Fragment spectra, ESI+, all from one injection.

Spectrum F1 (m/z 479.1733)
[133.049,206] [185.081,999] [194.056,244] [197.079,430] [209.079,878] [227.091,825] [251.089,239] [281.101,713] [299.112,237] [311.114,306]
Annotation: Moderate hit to Kelampayoside A, COc1cc(OC2OC(COC3OCC(O)(CO)C3O)C(O)C(O)C2O)cc(OC)c1OC; C20H30O13 as [M+H]+. The formula is firmer than the structure. RT = 2.3 min.
Peak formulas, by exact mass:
  m/z 311.114 C15H19O7+ (loss of C5H12O6)
  m/z 299.112 C14H19O7+ (loss of C6H12O6)
  m/z 281.101 C14H17O6+ (loss of C6H14O7)
  m/z 251.089 C13H15O5+
  m/z 227.091 C11H15O5+
  m/z 209.079 C11H13O4+
  m/z 185.081 C9H13O4+
  m/z 133.049 C5H9O4+

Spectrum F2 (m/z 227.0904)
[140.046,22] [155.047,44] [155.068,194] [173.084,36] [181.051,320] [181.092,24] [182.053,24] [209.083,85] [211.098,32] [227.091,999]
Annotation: C11H15O5+; most likely C11H14O5 as [M+H]+. No structure assigned. RT = 2.4 min.
Chance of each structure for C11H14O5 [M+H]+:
  COc1cc(C(=O)CCO)cc(OC)c1O 0.33
  3-hydroxy-1-(2-hydroxy-4,5-dimethoxyphenyl)propan-1-one, COc1cc(O)c(C(=O)CCO)cc1OC 0.15
  3-hydroxy-1-(3-hydroxy-4,5-dimethoxyphenyl)propan-1-one, COc1cc(C(=O)CCO)cc(O)c1OC 0.06
  3-hydroxy-1-(2-hydroxy-4,6-dimethoxyphenyl)propan-1-one, COc1cc(O)c(C(=O)CCO)c(OC)c1 0.03
  none of these 0.43
Peak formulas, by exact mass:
  m/z 227.091 C11H15O5+ precursor
  m/z 209.083 C11H13O4+ (loss of H2O)
  m/z 181.051 C9H9O4+ (loss of C2H6O)

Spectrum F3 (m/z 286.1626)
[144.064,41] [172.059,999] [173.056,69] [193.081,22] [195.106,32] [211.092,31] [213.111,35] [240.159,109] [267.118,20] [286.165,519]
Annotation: C14H24NO5+; most likely C14H23NO5 as [M+H]+. No structure assigned. Likely class: Carboxylic acids and derivatives. RT = 2.4 min.
Peak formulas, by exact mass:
  m/z 286.165 C14H24NO5+ precursor
  m/z 240.159 C13H22NO3+ (loss of CH2O2)
  m/z 172.059 C7H10NO4+ (loss of C7H14O)

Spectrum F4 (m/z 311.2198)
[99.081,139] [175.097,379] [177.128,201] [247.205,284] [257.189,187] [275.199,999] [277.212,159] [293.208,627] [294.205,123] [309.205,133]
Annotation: The ion is C18H31O4+. RT = 5.0 min.
Peak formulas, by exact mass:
  m/z 275.199 C18H27O2+ (loss of 2 H2O)
  m/z 257.189 C18H25O+ (loss of 3 H2O)
  m/z 247.205 C17H27O+ (loss of CH2O2 + H2O)
  m/z 177.128 C12H17O+ (loss of C6H14O3)
  m/z 175.097 C8H15O4+ (loss of C10H16)
  m/z 99.081 C6H11O+

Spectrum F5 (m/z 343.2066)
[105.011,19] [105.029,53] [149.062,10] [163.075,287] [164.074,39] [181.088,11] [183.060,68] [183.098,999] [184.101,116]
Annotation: The ion is C16H32NaO6+. RT = 1.4 min.
Peak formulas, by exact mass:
  m/z 183.098 C8H16NaO3+ (loss of C8H16O3)

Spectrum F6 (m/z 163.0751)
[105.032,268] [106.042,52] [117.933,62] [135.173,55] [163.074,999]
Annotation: The ion is C10H11O2+. Possibly formed in the source. RT = 5.8 min.
Peak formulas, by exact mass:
  m/z 163.074 C10H11O2+ precursor
  m/z 105.032 C7H5O+ (loss of C3H6O)

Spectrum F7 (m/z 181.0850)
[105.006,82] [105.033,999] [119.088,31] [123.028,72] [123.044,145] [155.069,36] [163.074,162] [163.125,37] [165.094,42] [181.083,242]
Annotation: C10H13O3+; most likely C10H12O3 as [M+H]+. No structure assigned. RT = 3.4 min.
Chance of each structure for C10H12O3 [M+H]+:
  2-hydroxypropyl benzoate, CC(O)COC(=O)c1ccccc1 0.11
  3-hydroxypropyl benzoate, O=C(OCCCO)c1ccccc1 0.07
  none of these 0.82
Peak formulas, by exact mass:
  m/z 163.074 C10H11O2+ (loss of H2O)
  m/z 123.044 C7H7O2+ (loss of C3H6O)
  m/z 105.033 C7H5O+ (loss of C3H8O2)

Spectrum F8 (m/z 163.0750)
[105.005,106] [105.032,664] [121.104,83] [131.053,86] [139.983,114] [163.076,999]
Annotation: The ion is C10H11O2+. Possibly formed in the source. RT = 2.6 min.
Peak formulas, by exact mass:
  m/z 163.076 C10H11O2+ precursor
  m/z 105.032 C7H5O+ (loss of C3H6O)

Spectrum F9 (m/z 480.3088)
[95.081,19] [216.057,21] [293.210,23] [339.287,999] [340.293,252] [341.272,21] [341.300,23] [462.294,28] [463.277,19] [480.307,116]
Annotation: [M+H]+ of LPE 18:1, C23H46NO7P (rule-based lipid annotation). RT = 5.8 min.
Peak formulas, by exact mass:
  m/z 480.307 C23H47NO7P+ precursor
  m/z 339.287 C21H39O3+ (loss of C2H8NO4P)

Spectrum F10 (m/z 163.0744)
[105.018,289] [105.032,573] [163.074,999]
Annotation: The ion is C10H11O2+. Possibly formed in the source. RT = 5.6 min.
Peak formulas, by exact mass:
  m/z 163.074 C10H11O2+ precursor
  m/z 105.032 C7H5O+ (loss of C3H6O)

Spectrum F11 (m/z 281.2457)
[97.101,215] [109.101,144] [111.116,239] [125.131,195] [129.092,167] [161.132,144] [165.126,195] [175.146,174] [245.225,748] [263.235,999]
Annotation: The ion is C18H33O2+. RT = 6.2 min.
Peak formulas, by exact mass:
  m/z 263.235 C18H31O+ (loss of H2O)
  m/z 245.225 C18H29+ (loss of 2 H2O)
  m/z 165.126 C11H17O+ (loss of C7H16O)
  m/z 129.092 C7H13O2+ (loss of C11H20)
  m/z 125.131 C9H17+ (loss of C9H16O2)
  m/z 111.116 C8H15+ (loss of C10H18O2)
  m/z 109.101 C8H13+ (loss of C10H20O2)
  m/z 97.101 C7H13+ (loss of C11H20O2)

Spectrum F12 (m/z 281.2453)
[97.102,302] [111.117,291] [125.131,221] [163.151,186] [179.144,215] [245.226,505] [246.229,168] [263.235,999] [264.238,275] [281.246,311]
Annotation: The ion is C18H33O2+. RT = 6.2 min.
Peak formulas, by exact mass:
  m/z 281.246 C18H33O2+ precursor
  m/z 263.235 C18H31O+ (loss of H2O)
  m/z 245.226 C18H29+ (loss of 2 H2O)
  m/z 179.144 C12H19O+ (loss of C6H14O)
  m/z 125.131 C9H17+ (loss of C9H16O2)
  m/z 111.117 C8H15+ (loss of C10H18O2)
  m/z 97.102 C7H13+ (loss of C11H20O2)

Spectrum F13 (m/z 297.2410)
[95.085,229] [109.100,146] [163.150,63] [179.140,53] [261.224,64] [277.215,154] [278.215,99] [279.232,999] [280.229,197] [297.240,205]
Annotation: The ion is C18H33O3+. RT = 6.3 min.
Peak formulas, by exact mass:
  m/z 297.240 C18H33O3+ precursor
  m/z 279.232 C18H31O2+ (loss of H2O)
  m/z 261.224 C18H29O+ (loss of 2 H2O)
  m/z 163.150 C12H19+ (loss of C6H14O3)
  m/z 109.100 C8H13+ (loss of C10H20O3)
  m/z 95.085 C7H11+

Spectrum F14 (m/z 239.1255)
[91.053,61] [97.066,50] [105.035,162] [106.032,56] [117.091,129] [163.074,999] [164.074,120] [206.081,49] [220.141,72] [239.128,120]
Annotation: C13H19O4+; most likely C13H18O4 as [M+H]+. No structure assigned. RT = 4.8 min.
Chance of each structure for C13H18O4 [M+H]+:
  1-(2-hydroxypropoxy)propan-2-yl benzoate, CC(O)COCC(C)OC(=O)c1ccccc1 0.30
  3-(3-hydroxypropoxy)propyl benzoate, O=C(OCCCOCCCO)c1ccccc1 0.12
  2-(2-hydroxypropoxy)propyl benzoate, CC(O)COC(C)COC(=O)c1ccccc1 0.06
  1-(1-hydroxypropan-2-yloxy)propan-2-yl benzoate, CC(CO)OCC(C)OC(=O)c1ccccc1 0.06
  2-(1-hydroxypropan-2-yloxy)propyl benzoate, CC(CO)OC(C)COC(=O)c1ccccc1 0.03
  none of these 0.43
Peak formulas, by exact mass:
  m/z 239.128 C13H19O4+ precursor
  m/z 163.074 C10H11O2+ (loss of C3H8O2)
  m/z 117.091 C6H13O2+ (loss of C7H6O2)
  m/z 105.035 C7H5O+ (loss of C6H14O3)
  m/z 97.066 C6H9O+ (loss of C7H10O3)
  m/z 91.053 C7H7+ (loss of C6H12O4)

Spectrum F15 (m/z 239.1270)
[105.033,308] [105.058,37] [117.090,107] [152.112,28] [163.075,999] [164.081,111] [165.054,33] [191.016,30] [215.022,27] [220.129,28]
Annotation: C13H19O4+; most likely C13H18O4 as [M+H]+. No structure assigned. RT = 4.8 min.
Chance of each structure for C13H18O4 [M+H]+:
  1-(2-hydroxypropoxy)propan-2-yl benzoate, CC(O)COCC(C)OC(=O)c1ccccc1 0.30
  3-(3-hydroxypropoxy)propyl benzoate, O=C(OCCCOCCCO)c1ccccc1 0.12
  2-(2-hydroxypropoxy)propyl benzoate, CC(O)COC(C)COC(=O)c1ccccc1 0.06
  1-(1-hydroxypropan-2-yloxy)propan-2-yl benzoate, CC(CO)OCC(C)OC(=O)c1ccccc1 0.06
  2-(1-hydroxypropan-2-yloxy)propyl benzoate, CC(CO)OC(C)COC(=O)c1ccccc1 0.03
  none of these 0.43
Peak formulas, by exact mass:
  m/z 163.075 C10H11O2+ (loss of C3H8O2)
  m/z 117.090 C6H13O2+ (loss of C7H6O2)
  m/z 105.033 C7H5O+ (loss of C6H14O3)

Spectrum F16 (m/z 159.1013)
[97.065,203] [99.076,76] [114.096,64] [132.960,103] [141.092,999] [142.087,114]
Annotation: C8H15O3+; most likely C8H14O3 as [M+H]+. No structure assigned. RT = 1.6 min.
Chance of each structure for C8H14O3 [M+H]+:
  7-keto-n-caprylic acid, CC(=O)CCCCCC(=O)O 0.10
  none of these 0.90
Peak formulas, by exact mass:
  m/z 141.092 C8H13O2+ (loss of H2O)
  m/z 97.065 C6H9O+ (loss of C2H6O2)

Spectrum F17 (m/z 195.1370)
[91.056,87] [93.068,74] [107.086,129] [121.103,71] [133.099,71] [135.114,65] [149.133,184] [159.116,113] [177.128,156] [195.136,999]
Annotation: The ion is C12H19O2+. RT = 4.1 min.
Peak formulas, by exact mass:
  m/z 195.136 C12H19O2+ precursor
  m/z 177.128 C12H17O+ (loss of H2O)
  m/z 159.116 C12H15+ (loss of 2 H2O)
  m/z 149.133 C11H17+ (loss of CH2O2)
  m/z 121.103 C9H13+ (loss of C3H6O2)
  m/z 107.086 C8H11+ (loss of C4H8O2)

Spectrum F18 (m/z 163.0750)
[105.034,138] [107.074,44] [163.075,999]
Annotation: The ion is C10H11O2+. Possibly formed in the source. RT = 4.7 min.
Peak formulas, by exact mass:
  m/z 163.075 C10H11O2+ precursor
  m/z 105.034 C7H5O+ (loss of C3H6O)

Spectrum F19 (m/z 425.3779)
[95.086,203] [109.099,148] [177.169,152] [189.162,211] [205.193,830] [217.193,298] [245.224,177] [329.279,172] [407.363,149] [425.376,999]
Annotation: The ion is C30H49O+. RT = 8.3 min.
Chance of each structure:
  Protopanaxadiol, CC(C)=CCCC(C)(O)C1CCC2(C)C1C(O)CC1C3(C)CCC(O)C(C)(C)C3CCC12C as [M+H-2H2O]+ 0.18
  Betulin, C=C(C)C1CCC2(CO)CCC3(C)C(CCC4C5(C)CCC(O)C(C)(C)C5CCC43C)C12 as [M+H-H2O]+ 0.12
  none of these 0.70
Peak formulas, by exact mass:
  m/z 425.376 C30H49O+ precursor
  m/z 407.363 C30H47+ (loss of H2O)
  m/z 245.224 C18H29+ (loss of C12H20O)
  m/z 217.193 C16H25+
  m/z 205.193 C15H25+
  m/z 189.162 C14H21+
  m/z 95.086 C7H11+

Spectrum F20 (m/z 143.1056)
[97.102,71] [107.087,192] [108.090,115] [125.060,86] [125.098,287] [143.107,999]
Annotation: C8H15O2+; most likely C8H14O2 as [M+H]+. No structure assigned. RT = 1.3 min.
Chance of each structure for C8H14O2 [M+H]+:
  gamma-Octanolactone, CCCCC1CCC(=O)O1 0.37
  5,5-dimethyloxepan-2-one, CC1(C)CCOC(=O)CC1 0.08
  3,4-diethyloxolan-2-one, CCC1COC(=O)C1CC 0.07
  none of these 0.48
Peak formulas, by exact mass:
  m/z 143.107 C8H15O2+ precursor
  m/z 125.098 C8H13O+ (loss of H2O)
  m/z 107.087 C8H11+ (loss of 2 H2O)
  m/z 97.102 C7H13+ (loss of CH2O2)

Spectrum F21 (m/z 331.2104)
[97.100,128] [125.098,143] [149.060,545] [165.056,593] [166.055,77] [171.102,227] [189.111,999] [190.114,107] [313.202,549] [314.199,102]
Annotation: C17H31O6+; most likely C17H30O6 as [M+H]+. No structure assigned. RT = 4.7 min.
Peak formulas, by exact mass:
  m/z 313.202 C17H29O5+ (loss of H2O)
  m/z 189.111 C9H17O4+ (loss of C8H14O2)
  m/z 171.102 C9H15O3+ (loss of C8H16O3)
  m/z 165.056 C9H9O3+ (loss of C8H22O3)
  m/z 149.060 C9H9O2+ (loss of C8H22O4)
  m/z 97.100 C7H13+

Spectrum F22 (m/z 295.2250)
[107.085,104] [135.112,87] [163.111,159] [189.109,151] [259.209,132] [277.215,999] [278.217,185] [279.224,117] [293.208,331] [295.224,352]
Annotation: C18H31O3+; most likely C18H30O3 as [M+H]+. No structure assigned. RT = 5.1 min.
Peak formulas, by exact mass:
  m/z 295.224 C18H31O3+ precursor
  m/z 277.215 C18H29O2+ (loss of H2O)
  m/z 259.209 C18H27O+ (loss of 2 H2O)
  m/z 163.111 C11H15O+ (loss of C7H16O2)
  m/z 107.085 C8H11+ (loss of C10H20O3)

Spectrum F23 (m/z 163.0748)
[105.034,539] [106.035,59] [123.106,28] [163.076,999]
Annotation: The ion is C10H11O2+. Possibly formed in the source. RT = 5.1 min.
Peak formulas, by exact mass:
  m/z 163.076 C10H11O2+ precursor
  m/z 105.034 C7H5O+ (loss of C3H6O)

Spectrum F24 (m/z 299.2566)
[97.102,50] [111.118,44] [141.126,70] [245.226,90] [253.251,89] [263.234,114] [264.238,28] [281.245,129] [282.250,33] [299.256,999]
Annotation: The ion is C18H35O3+. RT = 6.7 min.
Peak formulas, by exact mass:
  m/z 299.256 C18H35O3+ precursor
  m/z 281.245 C18H33O2+ (loss of H2O)
  m/z 253.251 C17H33O+ (loss of CH2O2)
  m/z 245.226 C18H29+ (loss of 3 H2O)
  m/z 111.118 C8H15+ (loss of C10H20O3)
  m/z 97.102 C7H13+

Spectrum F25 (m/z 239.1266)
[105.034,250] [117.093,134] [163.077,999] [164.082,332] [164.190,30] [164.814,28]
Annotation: C13H19O4+; most likely C13H18O4 as [M+H]+. No structure assigned. Likely class: Benzene and substituted derivatives. RT = 7.5 min.
Chance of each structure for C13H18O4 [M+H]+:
  1-(2-hydroxypropoxy)propan-2-yl benzoate, CC(O)COCC(C)OC(=O)c1ccccc1 0.30
  3-(3-hydroxypropoxy)propyl benzoate, O=C(OCCCOCCCO)c1ccccc1 0.12
  2-(2-hydroxypropoxy)propyl benzoate, CC(O)COC(C)COC(=O)c1ccccc1 0.06
  1-(1-hydroxypropan-2-yloxy)propan-2-yl benzoate, CC(CO)OCC(C)OC(=O)c1ccccc1 0.06
  2-(1-hydroxypropan-2-yloxy)propyl benzoate, CC(CO)OC(C)COC(=O)c1ccccc1 0.03
  none of these 0.43
Peak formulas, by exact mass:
  m/z 163.077 C10H11O2+ (loss of C3H8O2)
  m/z 117.093 C6H13O2+ (loss of C7H6O2)
  m/z 105.034 C7H5O+ (loss of C6H14O3)

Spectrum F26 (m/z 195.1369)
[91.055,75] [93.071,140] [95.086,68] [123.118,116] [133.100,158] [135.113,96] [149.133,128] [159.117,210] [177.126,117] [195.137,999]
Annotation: The ion is C12H19O2+. RT = 4.2 min.
Peak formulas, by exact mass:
  m/z 195.137 C12H19O2+ precursor
  m/z 177.126 C12H17O+ (loss of H2O)
  m/z 159.117 C12H15+ (loss of 2 H2O)
  m/z 149.133 C11H17+ (loss of CH2O2)
  m/z 133.100 C10H13+ (loss of C2H6O2)
  m/z 123.118 C9H15+ (loss of C3H4O2)
  m/z 95.086 C7H11+ (loss of C5H8O2)
  m/z 93.071 C7H9+ (loss of C5H10O2)
  m/z 91.055 C7H7+ (loss of C5H12O2)

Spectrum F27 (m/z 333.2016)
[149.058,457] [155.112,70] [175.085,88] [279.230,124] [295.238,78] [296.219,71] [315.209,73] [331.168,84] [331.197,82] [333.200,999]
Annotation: No confident match or formula. RT = 4.9 min

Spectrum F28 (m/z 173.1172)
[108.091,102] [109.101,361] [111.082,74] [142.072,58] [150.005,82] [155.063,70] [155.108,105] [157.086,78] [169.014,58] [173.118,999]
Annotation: C9H17O3+; most likely C9H16O3 as [M+H]+. No structure assigned. RT = 4.2 min.
Chance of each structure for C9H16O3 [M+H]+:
  Hexacyclonate, O=C(O)CC1(CO)CCCCC1 0.43
  2,2-dimethyl-5-(2-methylpropyl)-1,3-dioxolan-4-one, CC(C)CC1OC(C)(C)OC1=O 0.04
  5-hydroxy-3,5,7-trimethyloxepan-2-one, CC1CC(C)(O)CC(C)C(=O)O1 0.03
  none of these 0.50
Peak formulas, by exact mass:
  m/z 173.118 C9H17O3+ precursor
  m/z 157.086 C8H13O3+ (loss of CH4)
  m/z 155.108 C9H15O2+ (loss of H2O)
  m/z 111.082 C7H11O+ (loss of C2H6O2)
  m/z 109.101 C8H13+ (loss of CH2O2 + H2O)

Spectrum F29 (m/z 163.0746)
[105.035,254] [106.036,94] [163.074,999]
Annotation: The ion is C10H11O2+. Possibly formed in the source. RT = 7.6 min.
Peak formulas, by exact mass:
  m/z 163.074 C10H11O2+ precursor
  m/z 105.035 C7H5O+ (loss of C3H6O)

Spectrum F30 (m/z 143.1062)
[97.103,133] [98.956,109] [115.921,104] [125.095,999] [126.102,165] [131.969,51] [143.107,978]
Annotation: C8H15O2+; most likely C8H14O2 as [M+H]+. No structure assigned. RT = 1.6 min.
Peak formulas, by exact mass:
  m/z 143.107 C8H15O2+ precursor
  m/z 125.095 C8H13O+ (loss of H2O)

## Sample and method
Species: Homo sapiens
Instrument: maXis
Study design: Skin swabs from human donor bodies decomposing outdoors at three facilities across seasons were profiled by untargeted LC-MS/MS. The study links metabolite changes during decomposition with microbial communities and aims to support postmortem interval prediction.
Preparation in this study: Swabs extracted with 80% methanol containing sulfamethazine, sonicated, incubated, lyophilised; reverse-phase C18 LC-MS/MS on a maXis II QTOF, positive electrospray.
Treatment: decomposition of donor body outdoors
Extract: 80% methanol
Material: skin swab
Clinical group: deceased
Method: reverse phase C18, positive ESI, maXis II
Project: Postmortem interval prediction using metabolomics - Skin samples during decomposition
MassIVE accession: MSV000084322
